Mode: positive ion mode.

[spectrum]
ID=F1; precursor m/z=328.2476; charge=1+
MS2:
57.0337 = 9% C3H5O+
69.0698 = 9% C5H9+
71.0491 = 11% C4H7O+
81.0697 = 17% C6H9+
86.0962 = 7% C5H12N+
93.0697 = 11% C7H9+
95.0490 = 7% C6H7O+
95.0854 = 12% C7H11+
100.1119 = 7% C6H14N+
107.0853 = 8% C8H11+
109.1010 = 13% C8H13+
119.0853 = 9% C9H11+
121.1009 = 17%
138.1275 = 9% C9H16N+
145.1009 = 16% C11H13+
153.1270 = 7% C10H17O+
156.1380 = 100% C9H18NO+
157.1007 = 7% C12H13+
158.1171 = 8% C8H16NO2+
163.1113 = 7% C11H15O+
187.1478 = 19%
252.1950 = 9% C15H26NO2+ loss of C3H8O2
269.0205 = 7%
270.2059 = 23% C15H28NO3+ loss of C3H6O
309.1828 = 12%
310.2368 = 12% C18H32NO3+ loss of H2O
311.1997 = 8%
328.2474 = 71% C18H34NO4+ (precursor)
Interpretation: C18H34NO4+; most likely C18H33NO4 as [M+H]+. No structure assigned. Confidence 0.72. Elutes at 3.7 min.

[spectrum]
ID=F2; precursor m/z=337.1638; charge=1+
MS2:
87.0439 = 15% C4H7O2+
99.0438 = 15% C5H7O2+
115.0388 = 6% C5H7O3+
119.0853 = 23% C9H11+
133.1009 = 26%
143.0852 = 8% C11H11+
145.1008 = 9% C11H13+
147.1165 = 7%
157.1009 = 19% C12H13+
159.1165 = 9% C12H15+
161.0957 = 79% C11H13O+
175.1114 = 43% C12H15O+
177.1270 = 49% C12H17O+
179.1062 = 29% C11H15O2+
193.1218 = 7% C12H17O2+
203.1063 = 26% C13H15O2+
221.1164 = 6% C13H17O3+
237.1269 = 8% C17H17O+
241.1217 = 13% C16H17O2+ loss of C2H8O4
255.1375 = 15% C17H19O2+ loss of CH6O4
259.1323 = 7% C16H19O3+ loss of C2H6O3
265.1218 = 8% C18H17O2+ loss of H8O4
273.1479 = 10% C17H21O3+ loss of CH2O2 + H2O
283.1322 = 19% C18H19O3+ loss of 3 H2O
301.1427 = 27% C18H21O4+ loss of 2 H2O
319.1530 = 100% C18H23O5+ loss of H2O
320.1562 = 11%
337.1620 = 10% C18H25O6+ (precursor)
Interpretation: Composition C18H25O6+; not identified further. Confidence 0.99. Elutes at 3.7 min.

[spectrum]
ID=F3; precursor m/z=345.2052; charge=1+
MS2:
81.0697 = 15% C6H9+
87.0439 = 41% C4H7O2+
95.0853 = 14% C7H11+
107.0853 = 13% C8H11+
109.1010 = 36% C8H13+
115.0387 = 19% C5H7O3+
119.0853 = 20% C9H11+
133.1009 = 9%
143.0852 = 9% C11H11+
145.1009 = 46% C11H13+
147.1165 = 15%
157.1008 = 18% C12H13+
159.1165 = 18% C12H15+
169.1006 = 10% C13H13+
185.1321 = 11% C14H17+
187.1478 = 100% C14H19+
195.0203 = 17%
199.1478 = 30% C15H19+
201.1633 = 18% C15H21+
229.1581 = 11% C16H21O+
231.1737 = 9% C16H23O+
241.0257 = 28%
281.1893 = 10% C20H25O+ loss of CH2O2 + H2O
298.9862 = 14%
299.1999 = 13% C20H27O2+ loss of CH2O2
309.1836 = 22% C21H25O2+ loss of 2 H2O
327.1945 = 46% C21H27O3+ loss of H2O
345.2050 = 97% C21H29O4+ (precursor)
Interpretation: Composition C21H29O4+; not identified further. Confidence 1.00. Elutes at 3.7 min.

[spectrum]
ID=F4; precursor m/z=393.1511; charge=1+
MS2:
69.0698 = 3%
81.0697 = 4% C6H9+
85.0282 = 4% C4H5O2+
86.0962 = 4%
95.0853 = 4%
107.0852 = 4% C8H11+
109.1009 = 5% C8H13+
111.0803 = 4%
119.0853 = 3%
133.1007 = 4%
145.1008 = 6% C11H13+
149.0230 = 11% C8H5O3+
150.0263 = 5%
157.0857 = 8% C8H13O3+
157.1008 = 5% C12H13+
161.0957 = 4%
173.0960 = 3%
199.1113 = 3%
217.1217 = 4%
275.1235 = 6%
339.1582 = 3%
357.1299 = 21%
357.1696 = 5%
375.1400 = 100% C18H24NaO7+ loss of H2O
375.1780 = 5%
376.1435 = 11%
376.2111 = 12%
393.1489 = 71% C18H26NaO8+ (precursor)
Interpretation: C18H26NaO8+; most likely C18H26O8 as [M+Na]+. No structure assigned. Confidence 0.93. Elutes at 3.7 min.
Structure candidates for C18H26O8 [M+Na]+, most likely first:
- O=C(O)C1CCC(CCC2CCC(C(=O)O)C(C(=O)O)C2)CC1C(=O)O: 7%
- O=C(O)CCC1(CCC(=O)O)C=CCCC1(CCC(=O)O)CCC(=O)O (in silico): 5%
- C=CCCCCCCCCC1CC2(OC(=O)C(O)C2(O)C(=O)O)C(=O)O1: 4%
- CC(C1CCCC(C(=O)O)C1C(=O)O)C1CCCC(C(=O)O)C1C(=O)O: 4%
- other: 80%

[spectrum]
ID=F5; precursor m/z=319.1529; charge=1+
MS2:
87.0439 = 4% C4H7O2+
99.0439 = 6% C5H7O2+
119.0852 = 7% C9H11+
133.1009 = 10%
140.0703 = 15%
143.0852 = 6% C11H11+
145.1008 = 5% C11H13+
157.1008 = 13% C12H13+
159.0802 = 4% C11H11O+
159.1164 = 6% C12H15+
161.0957 = 71% C11H13O+
162.0991 = 5%
173.0957 = 5% C12H13O+
175.1113 = 42% C12H15O+
177.1269 = 12% C12H17O+
179.1062 = 6% C11H15O2+
195.1163 = 4% C15H15+
203.1062 = 14% C13H15O2+
223.1114 = 4% C16H15O+ loss of C2H8O4
233.0438 = 4% C12H9O5+ loss of C6H14
237.1277 = 4% C17H17O+ loss of CH6O4
241.1216 = 6% C16H17O2+ loss of C2H6O3
255.1374 = 8% C17H19O2+ loss of CH2O2 + H2O
265.1219 = 4% C18H17O2+ loss of 3 H2O
273.1479 = 4% C17H21O3+ loss of CH2O2
283.1320 = 9% C18H19O3+ loss of 2 H2O
301.1422 = 14% C18H21O4+ loss of H2O
319.1526 = 100% C18H23O5+ (precursor)
Interpretation: Composition C18H23O5+; not identified further. Confidence 1.00. Elutes at 3.7 min.

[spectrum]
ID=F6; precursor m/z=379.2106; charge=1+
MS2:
81.0697 = 66% C6H9+
85.0282 = 35% C4H5O2+
95.0489 = 25% C6H7O+
95.0853 = 37% C7H11+
99.0803 = 63% C6H11O+
107.0853 = 49% C8H11+
109.1009 = 65% C8H13+
119.0853 = 43% C9H11+
121.1009 = 31%
123.0437 = 30% C7H7O2+
125.0958 = 34% C8H13O+
133.1010 = 36%
145.1009 = 71% C11H13+
147.1165 = 37%
157.1009 = 45% C12H13+
159.1165 = 48% C12H15+
173.0956 = 39% C12H13O+
187.1478 = 44% C14H19+
203.1427 = 34% C14H19O+
233.1531 = 41% C15H21O2+
297.1840 = 26% C20H25O2+ loss of CH6O4
307.1681 = 27% C21H23O2+ loss of H8O4
315.1947 = 26% C20H27O3+ loss of CH2O2 + H2O
325.1788 = 55% C21H25O3+ loss of 3 H2O
343.1893 = 100% C21H27O4+ loss of 2 H2O
361.1574 = 65%
361.2010 = 87% C21H29O5+ loss of H2O
379.2122 = 47% C21H31O6+ (precursor)
Interpretation: Composition C21H31O6+; not identified further. Confidence 0.99. Elutes at 3.7 min.

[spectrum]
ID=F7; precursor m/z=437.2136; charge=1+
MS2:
263.1611 = 2% C14H24NaO3+
289.1768 = 1%
317.1717 = 4% C17H26NaO4+
319.1868 = 3% C17H28NaO4+
375.2128 = 1%
383.1819 = 2%
401.1924 = 10%
402.1948 = 1%
419.2029 = 59% C21H32NaO7+ loss of H2O
420.2061 = 9%
437.2130 = 100% C21H34NaO8+ (precursor)
Interpretation: C21H34NaO8+; most likely C21H34O8 as [M+Na]+. No structure assigned. Confidence 0.98. Elutes at 3.8 min.

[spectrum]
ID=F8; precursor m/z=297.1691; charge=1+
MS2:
79.0540 = 11% C6H7+
81.0697 = 23% C6H9+
95.0489 = 7% C6H7O+
95.0854 = 18% C7H11+
105.0697 = 19% C8H9+
107.0853 = 22% C8H11+
109.0646 = 63% C7H9O+
123.0802 = 80% C8H11O+
131.0853 = 9% C10H11+
133.0645 = 10% C9H9O+
135.0801 = 7% C9H11O+
137.0595 = 95% C8H9O2+
147.0801 = 22% C10H11O+
151.0750 = 51% C9H11O2+
159.0801 = 10% C11H11O+
161.0957 = 7% C11H13O+
165.0906 = 11% C10H13O2+
177.0907 = 18% C11H13O2+
183.1165 = 9% C14H15+
197.1322 = 14% C15H17+
207.1164 = 17% C16H15+ loss of H10O5
215.1425 = 15% C15H19O+ loss of CH6O4
225.1269 = 37% C16H17O+ loss of H8O4
243.1374 = 100% C16H19O2+ loss of 3 H2O
244.1411 = 8%
261.1479 = 67% C16H21O3+ loss of 2 H2O
279.1583 = 51% C16H23O4+ loss of H2O
297.1655 = 13% C16H25O5+ (precursor)
Interpretation: Composition C16H25O5+; not identified further. Confidence 1.00. Elutes at 3.8 min.

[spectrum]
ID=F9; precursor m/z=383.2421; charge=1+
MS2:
69.0698 = 30% C5H9+
81.0697 = 33% C6H9+
93.0697 = 27% C7H9+
95.0490 = 32% C6H7O+
95.0853 = 32% C7H11+
107.0853 = 39% C8H11+
109.1010 = 54% C8H13+
119.0853 = 36% C9H11+
121.1009 = 48%
123.0438 = 59% C7H7O2+
127.1115 = 23% C8H15O+
133.1009 = 35%
141.0544 = 52% C7H9O3+
145.1009 = 36% C11H13+
147.1164 = 29%
149.1322 = 40% C11H17+
159.1165 = 24% C12H15+
169.0493 = 23% C8H9O4+
175.0750 = 30% C11H11O2+
187.1478 = 38% C14H19+
189.1635 = 38% C14H21+
201.1634 = 33% C15H21+
205.1583 = 26% C14H21O+
239.1024 = 33%
311.1996 = 41% C21H27O2+ loss of H8O4
329.2101 = 100% C21H29O3+ loss of 3 H2O
347.2206 = 91% C21H31O4+ loss of 2 H2O
365.2339 = 54%
Interpretation: Composition C21H35O6+; not identified further. Class: Prenol lipids. Confidence 1.00. Elutes at 3.8 min.

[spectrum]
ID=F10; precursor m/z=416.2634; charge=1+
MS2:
58.0653 = 56%
81.0698 = 17% C6H9+
95.0854 = 16% C7H11+
99.0439 = 17% C5H7O2+
107.0854 = 17% C8H11+
109.1010 = 29% C8H13+
119.0853 = 17% C9H11+
121.1009 = 15%
127.1115 = 23% C8H15O+
133.1010 = 19%
134.0960 = 17%
145.1009 = 30% C11H13+
157.1009 = 21% C12H13+
159.1164 = 40% C12H15+
187.1477 = 53% C14H19+
201.1634 = 55% C15H21+
205.1584 = 31% C14H21O+
219.1737 = 16% C15H23O+
229.1581 = 23%
242.1173 = 16%
247.1674 = 79%
309.1845 = 17%
312.1699 = 23%
327.1949 = 36% C21H27O3+ loss of H11NO4
345.2050 = 100% C21H29O4+ loss of H9NO3
346.2082 = 16%
363.2162 = 59% C21H31O5+ loss of 2 H2O + NH3
399.1772 = 34%
Interpretation: Composition C21H38NO7+; not identified further. Confidence 0.93. Elutes at 3.8 min.

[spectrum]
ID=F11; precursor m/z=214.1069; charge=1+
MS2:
57.0701 = 11% C4H9+
69.0698 = 4%
70.0651 = 2%
81.0698 = 4% C6H9+
85.0646 = 7% C5H9O+
86.0962 = 8% C5H12N+
93.0697 = 3%
95.0853 = 3%
97.1010 = 2%
102.0184 = 3%
107.0854 = 2%
112.0754 = 3%
116.0704 = 5% C5H10NO2+ loss of C5H6O2
129.0907 = 2%
133.1009 = 2%
135.1165 = 3%
140.0339 = 5% C6H6NO3+ loss of C4H10O
143.0853 = 2%
149.1321 = 2%
154.0859 = 3%
155.0701 = 4% C8H11O3+ loss of C2H5NO
157.1008 = 10%
171.1163 = 5%
172.0964 = 100% C8H14NO3+ loss of C2H2O
173.0988 = 5%
196.0961 = 6% C10H14NO3+ loss of H2O
214.1072 = 21% C10H16NO4+ (precursor)
Interpretation: Composition C10H16NO4+; not identified further. Confidence 1.00. Elutes at 3.8 min.

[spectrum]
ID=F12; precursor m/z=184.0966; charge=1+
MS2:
55.0544 = 3% C4H7+
67.0542 = 3% C5H7+
72.0807 = 5% C4H10N+
81.0698 = 4% C6H9+
83.0490 = 4% C5H7O+
93.0697 = 4% C7H9+ loss of C2H5NO3
95.0490 = 3% C6H7O+ loss of C3H7NO2
95.0854 = 3% C7H11+ loss of C2H3NO3
97.0647 = 5% C6H9O+ loss of C3H5NO2
100.0755 = 2% C5H10NO+ loss of C4H4O2
111.0439 = 5% C6H7O2+ loss of C3H7NO
111.0801 = 3% C7H11O+ loss of C2H3NO2
121.0647 = 4% C8H9O+ loss of CH5NO2
121.1009 = 4%
123.0438 = 7% C7H7O2+ loss of C2H7NO
124.0754 = 3% C7H10NO+ loss of C2H4O2
125.0595 = 32% C7H9O2+ loss of C2H5NO
139.0751 = 41% C8H11O2+ loss of CH3NO
139.1114 = 7%
142.0496 = 3% C6H8NO3+ loss of C3H6
142.0861 = 4% C7H12NO2+ loss of C2H2O
157.0857 = 6% C8H13O3+ loss of HCN
157.1217 = 3%
165.0907 = 4%
166.0855 = 11% C9H12NO2+ loss of H2O
167.0700 = 25% C9H11O3+ loss of NH3
167.1062 = 6%
184.0961 = 100% C9H14NO3+ (precursor)
Interpretation: Composition C9H14NO3+; not identified further. Confidence 1.00. Elutes at 3.8 min.

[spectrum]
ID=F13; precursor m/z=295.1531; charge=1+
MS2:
93.0697 = 17% C7H9+
95.0853 = 17% C7H11+
119.0853 = 16% C9H11+
137.0594 = 22% C8H9O2+
143.0852 = 19% C11H11+
157.1006 = 38% C12H13+
161.0957 = 19% C11H13O+
171.1164 = 33% C13H15+
175.1113 = 23% C12H15O+
177.0906 = 27% C11H13O2+
185.0960 = 17% C13H13O+
185.1320 = 26% C14H17+
199.1114 = 25% C14H15O+ loss of C2H8O4
203.1062 = 65% C13H15O2+ loss of C3H8O3
213.1268 = 63% C15H17O+ loss of CH6O4
217.0856 = 33% C13H13O3+ loss of C3H10O2
217.1205 = 13%
221.1167 = 100% C13H17O3+ loss of C3H6O2
231.1018 = 17% C14H15O3+ loss of C2H8O2
231.1373 = 51% C15H19O2+ loss of CH2O2 + H2O
241.0852 = 45%
241.1217 = 58% C16H17O2+ loss of 3 H2O
258.0837 = 15%
259.0958 = 53%
259.1322 = 65% C16H19O3+ loss of 2 H2O
277.1063 = 42%
277.1426 = 32% C16H21O4+ loss of H2O
295.1527 = 35% C16H23O5+ (precursor)
Interpretation: C16H23O5+; most likely C16H22O5 as [M+H]+. No structure assigned. Confidence 0.85. Elutes at 3.8 min.

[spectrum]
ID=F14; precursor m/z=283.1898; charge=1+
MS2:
69.0698 = 9% C5H9+
81.0697 = 48% C6H9+
85.0646 = 8% C5H9O+
93.0697 = 17% C7H9+
95.0854 = 16% C7H11+
99.0802 = 100% C6H11O+
107.0853 = 19% C8H11+
109.1010 = 13% C8H13+
119.0853 = 8% C9H11+
121.1010 = 15%
125.0959 = 7% C8H13O+
133.1009 = 8%
139.0751 = 51% C8H11O2+
145.1009 = 9% C11H13+
149.0957 = 7% C10H13O+
157.1008 = 7%
167.1063 = 30% C10H15O2+
173.0959 = 6%
177.0880 = 89%
187.1477 = 8% C14H19+ loss of C2H8O4
195.1165 = 13% C15H15+ loss of CH12O4
207.0987 = 16%
223.1114 = 25%
237.1271 = 33%
247.1688 = 13% C16H23O2+ loss of 2 H2O
255.1374 = 8%
265.1220 = 16%
265.1794 = 9% C16H25O3+ loss of H2O
Interpretation: Composition C16H27O4+; not identified further. Confidence 0.95. Elutes at 3.8 min.

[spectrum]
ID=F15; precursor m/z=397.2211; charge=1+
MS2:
69.0698 = 40% C5H9+
81.0698 = 39% C6H9+
85.0283 = 27% C4H5O2+
95.0854 = 34% C7H11+
99.0803 = 25% C6H11O+
107.0853 = 51% C8H11+
109.1010 = 80% C8H13+
119.0854 = 43% C9H11+
121.1010 = 38%
123.0437 = 26% C7H7O2+
125.0959 = 38% C8H13O+
127.1115 = 36% C8H15O+
133.1009 = 39%
143.1063 = 29% C8H15O2+
145.1010 = 60% C11H13+
147.1165 = 33%
150.0546 = 44%
157.1009 = 34% C12H13+
159.1166 = 33% C12H15+
173.0956 = 28% C12H13O+
187.1477 = 42% C14H19+
191.1062 = 23% C12H15O2+
257.1147 = 62%
325.1789 = 27% C21H25O3+ loss of H8O4
343.1892 = 69% C21H27O4+ loss of 3 H2O
361.1991 = 100% C21H29O5+ loss of 2 H2O
379.2084 = 62%
397.2182 = 38% C21H33O7+ (precursor)
Interpretation: Composition C21H33O7+; not identified further. Confidence 1.00. Elutes at 3.8 min.

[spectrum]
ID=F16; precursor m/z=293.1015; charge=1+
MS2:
197.0593 = 3% C13H9O2+ loss of C2H8O4
198.0671 = 3%
201.0906 = 8% C13H13O2+ loss of C2H4O4
211.0750 = 4% C14H11O2+ loss of CH6O4
213.0905 = 7% C14H13O2+ loss of CH4O4
215.0696 = 3% C13H11O3+ loss of C2H6O3
229.0854 = 17% C14H13O3+ loss of CH2O2 + H2O
231.1010 = 2% C14H15O3+ loss of CH2O3
233.0803 = 4%
239.0696 = 11% C15H11O3+ loss of 3 H2O
257.0802 = 100% C15H13O4+ loss of 2 H2O
258.0837 = 8%
261.0387 = 2%
275.0909 = 29% C15H15O5+ loss of H2O
275.1997 = 3%
276.0940 = 3%
293.1009 = 2% C15H17O6+ (precursor)
Interpretation: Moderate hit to Altenuene, COc1cc(O)c2c(c1)C1=CC(O)C(O)CC1(C)OC2=O; C15H16O6 as [M+H]+. The formula is firmer than the structure. Class: Benzopyrans. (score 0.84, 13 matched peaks). Elutes at 3.8 min.

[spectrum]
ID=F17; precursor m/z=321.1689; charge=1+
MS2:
95.0490 = 23% C6H7O+
119.0854 = 8% C9H11+
121.1010 = 37%
123.0438 = 49% C7H7O2+
133.1009 = 7%
140.0705 = 8%
141.0544 = 28% C7H9O3+
145.1010 = 30% C11H13+
161.0957 = 28% C11H13O+
163.1114 = 100% C11H15O+
164.1150 = 7%
175.1114 = 23% C12H15O+
179.1061 = 12% C11H15O2+
181.1220 = 67% C11H17O2+
193.1219 = 9% C12H17O2+
221.1327 = 11% C17H17+
225.1269 = 16% C16H17O+ loss of C2H8O4
239.1427 = 23% C17H19O+ loss of CH6O4
243.1374 = 16% C16H19O2+ loss of C2H6O3
249.1272 = 15% C18H17O+ loss of H8O4
257.1531 = 30% C17H21O2+ loss of CH2O2 + H2O
267.1375 = 52% C18H19O2+ loss of 3 H2O
268.1406 = 7%
285.1479 = 72% C18H21O3+ loss of 2 H2O
286.1511 = 8%
303.1583 = 83% C18H23O4+ loss of H2O
304.1613 = 10%
321.1684 = 91% C18H25O5+ (precursor)
Interpretation: Composition C18H25O5+; not identified further. Confidence 1.00. Elutes at 3.9 min.

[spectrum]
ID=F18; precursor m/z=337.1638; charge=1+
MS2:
85.0646 = 31% C5H9O+
87.0439 = 28% C4H7O2+
99.0439 = 27% C5H7O2+
113.0595 = 26% C6H9O2+
119.0853 = 43% C9H11+
131.0853 = 18% C10H11+
133.1009 = 51%
137.0595 = 24% C8H9O2+
143.0853 = 20% C11H11+
145.1010 = 24% C11H13+
157.1009 = 33% C12H13+
161.0958 = 100% C11H13O+
175.1114 = 53% C12H15O+
177.1271 = 53% C12H17O+
179.1063 = 75% C11H15O2+
191.1063 = 25% C12H15O2+
203.1063 = 28% C13H15O2+
229.1217 = 20% C15H17O2+
237.1271 = 20% C17H17O+
241.1217 = 37% C16H17O2+ loss of C2H8O4
255.1375 = 37% C17H19O2+ loss of CH6O4
259.1322 = 18% C16H19O3+ loss of C2H6O3
265.1218 = 25% C18H17O2+ loss of H8O4
273.1480 = 25% C17H21O3+ loss of CH2O2 + H2O
283.1322 = 54% C18H19O3+ loss of 3 H2O
301.1428 = 76% C18H21O4+ loss of 2 H2O
319.1532 = 97% C18H23O5+ loss of H2O
337.1626 = 32% C18H25O6+ (precursor)
Interpretation: Composition C18H25O6+; not identified further. Confidence 0.99. Elutes at 3.9 min.

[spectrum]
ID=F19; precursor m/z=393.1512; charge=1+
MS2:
85.0282 = 2%
111.0802 = 5% C7H11O+
139.0750 = 2%
145.1010 = 3%
149.0229 = 2%
157.0858 = 14% C8H13O3+
301.1413 = 2%
313.1404 = 8% C17H22NaO4+ loss of CH4O4
329.1353 = 7% C17H22NaO5+ loss of CH2O2 + H2O
357.1300 = 51%
357.1669 = 3%
358.1332 = 6%
375.1403 = 100% C18H24NaO7+ loss of H2O
376.1436 = 12%
393.1481 = 29% C18H26NaO8+ (precursor)
Interpretation: C18H26NaO8+; most likely C18H26O8 as [M+Na]+. No structure assigned. Confidence 0.96. Elutes at 3.9 min.
Structure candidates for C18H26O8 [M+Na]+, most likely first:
- O=C(O)C1CCC(CCC2CCC(C(=O)O)C(C(=O)O)C2)CC1C(=O)O: 7%
- O=C(O)CCC1(CCC(=O)O)C=CCCC1(CCC(=O)O)CCC(=O)O (in silico): 5%
- C=CCCCCCCCCC1CC2(OC(=O)C(O)C2(O)C(=O)O)C(=O)O1: 4%
- CC(C1CCCC(C(=O)O)C1C(=O)O)C1CCCC(C(=O)O)C1C(=O)O: 4%
- other: 80%

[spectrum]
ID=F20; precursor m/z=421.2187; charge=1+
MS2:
319.1874 = 1%
385.1984 = 6%
402.1950 = 2%
403.2084 = 51% C21H32NaO6+ loss of H2O
404.2119 = 8%
421.2187 = 100% C21H34NaO7+ (precursor)
Interpretation: C21H34NaO7+; most likely C21H34O7 as [M+Na]+. No structure assigned. Confidence 0.98. Elutes at 3.9 min.

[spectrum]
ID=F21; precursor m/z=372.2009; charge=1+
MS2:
85.0283 = 19% C4H5O2+
99.0439 = 13% C5H7O2+
119.0853 = 19% C9H11+
133.1009 = 17%
145.1009 = 31% C11H13+
157.1009 = 33% C12H13+
159.1166 = 22% C12H15+
161.0957 = 55% C11H13O+
175.1114 = 32% C12H15O+
177.1271 = 43% C12H17O+
179.1063 = 100% C11H15O2+
203.1061 = 19% C13H15O2+
205.1219 = 48% C13H17O2+
208.0786 = 22%
216.0261 = 13% C8H8O7+•
217.1217 = 15%
223.1322 = 65% C13H19O3+
226.0891 = 72%
235.1324 = 16% C14H19O3+
236.0737 = 13%
241.1216 = 14% C16H17O2+
255.1376 = 18% C17H19O2+
265.1223 = 13%
283.1322 = 43% C18H19O3+ loss of H11NO4
301.1428 = 67% C18H21O4+ loss of H9NO3
319.1531 = 99% C18H23O5+ loss of 2 H2O + NH3
337.1639 = 53% C18H25O6+ loss of H2O + NH3
353.1501 = 17%
Interpretation: C18H30NO7+; most likely C18H26O7 as [M+NH4]+. No structure assigned. Confidence 0.95. Elutes at 3.9 min.

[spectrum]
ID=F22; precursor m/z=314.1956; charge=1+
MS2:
95.0854 = 5% C7H11+
97.0647 = 2%
107.0854 = 3%
119.0854 = 3%
139.0737 = 5%
145.1010 = 3%
157.1013 = 2%
159.1165 = 3%
173.0958 = 42%
173.1314 = 4% C13H17+
174.0992 = 3%
187.1479 = 5% C14H19+
197.1323 = 6% C15H17+
201.1269 = 6% C14H17O+
205.1219 = 5% C13H17O2+
215.1427 = 22% C15H19O+ loss of CH9NO4
219.1374 = 3%
225.1272 = 3%
233.1532 = 16% C15H21O2+ loss of CH7NO3
243.1375 = 57% C16H19O2+ loss of H9NO3
244.1410 = 5%
255.1129 = 2%
261.1480 = 100% C16H21O3+ loss of 2 H2O + NH3
262.1516 = 8%
270.9784 = 6%
279.1586 = 33% C16H23O4+ loss of H2O + NH3
280.1624 = 3%
287.0693 = 5%
Interpretation: C16H28NO5+; most likely C16H24O5 as [M+NH4]+. No structure assigned. Confidence 1.00. Elutes at 3.9 min.

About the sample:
Source: Alternaria
MS platform: Q Exactive
Preparation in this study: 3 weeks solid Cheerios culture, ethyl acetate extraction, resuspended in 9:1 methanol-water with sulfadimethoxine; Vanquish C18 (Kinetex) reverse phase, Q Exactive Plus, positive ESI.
Time: 3 weeks
Material: fungal culture extract
Extract: ethyl acetate
Method: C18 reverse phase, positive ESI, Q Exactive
Study: Chemical and Genetic Fungal Diversity
